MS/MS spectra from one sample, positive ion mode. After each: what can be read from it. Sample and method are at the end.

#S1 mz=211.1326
81.070 4 C6H9+ (loss of C6H10O3)
95.086 4
105.070 3
107.086 3
109.065 6 C7H9O+ (loss of C5H10O2)
109.102 3
123.081 20 C8H11O+ (loss of C4H8O2)
123.117 3
133.101 7
147.117 3
151.112 100 C10H15O+ (loss of C2H4O2)
165.127 11 C11H17O+ (loss of CH2O2)
179.107 8 C11H15O2+ (loss of CH4O)
193.122 4 C12H17O2+ (loss of H2O)
211.132 16 C12H19O3+ (precursor)
Interpretation: Ion C12H19O3+, likely [M+H]+ of C12H18O3; structure open. Observed at 8.5 min.
Ranked candidates for C12H18O3 [M+H]+: Jasmonic acid, CCC=CCC1C(=O)CCC1CC(=O)O (0.21); CCCc1oc(CCC(=O)O)c(C)c1C (in silico) (0.09); something else (0.70)

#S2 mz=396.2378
79.055 58 C6H7+
81.070 71 C6H9+
91.055 91 C7H7+
93.070 76 C7H9+
95.086 49 C7H11+
105.070 69 C8H9+
107.086 48 C8H11+
117.070 77 C9H9+
119.086 100 C9H11+
121.101 43
129.070 66 C10H9+
131.086 90
133.101 47
141.070 46 C11H9+
143.086 74 C11H11+
145.101 74
147.080 56 C10H11O+
149.060 61 C9H9O2+
157.101 58 C12H13+
159.117 47 C12H15+
169.101 71 C13H13+
171.117 45 C13H15+
183.117 47 C14H15+
293.153 84 C20H21O2+ (loss of CH13NO4)
311.164 53 C20H23O3+ (loss of CH11NO3)
325.180 46 C21H25O3+ (loss of H9NO3)
361.201 81 C21H29O5+ (loss of H2O + NH3)
379.212 52 C21H31O6+ (loss of NH3)
Interpretation: Ion C21H34NO6+, likely [M+NH4]+ of C21H30O6; structure open. Observed at 8.6 min.

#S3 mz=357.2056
79.055 45 C6H7+
81.070 61 C6H9+
83.050 26 C5H7O+
91.055 42 C7H7+
93.070 55 C7H9+
95.050 32 C6H7O+
95.086 59 C7H11+
105.070 45 C8H9+
107.050 35 C7H7O+
107.086 38 C8H11+
109.065 45 C7H9O+
109.101 27 C8H13+
117.070 32 C9H9+
119.086 36 C9H11+
121.101 25
129.070 28 C10H9+
131.086 42
133.101 39
135.081 29
143.086 28 C11H11+
145.101 34
147.081 25 C10H11O+
157.101 33 C12H13+
159.117 24 C12H15+ (loss of C10H14O4)
169.101 28 C13H13+ (loss of C9H16O4)
183.117 24 C14H15+ (loss of C8H14O4)
339.196 37 C22H27O3+ (loss of H2O)
357.205 100 C22H29O4+ (precursor)
Interpretation: Composition C22H29O4+; not identified further. Observed at 8.6 min.

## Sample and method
Source given for the study: environmental samples
Acquired on: Q Exactive
Study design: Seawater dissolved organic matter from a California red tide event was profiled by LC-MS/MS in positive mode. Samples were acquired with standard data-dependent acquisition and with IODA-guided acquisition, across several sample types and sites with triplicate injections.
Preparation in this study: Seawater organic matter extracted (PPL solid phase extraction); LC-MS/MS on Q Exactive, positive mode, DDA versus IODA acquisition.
Method: IODA acquisition, positive mode
Material: seawater dissolved organic matter
Project: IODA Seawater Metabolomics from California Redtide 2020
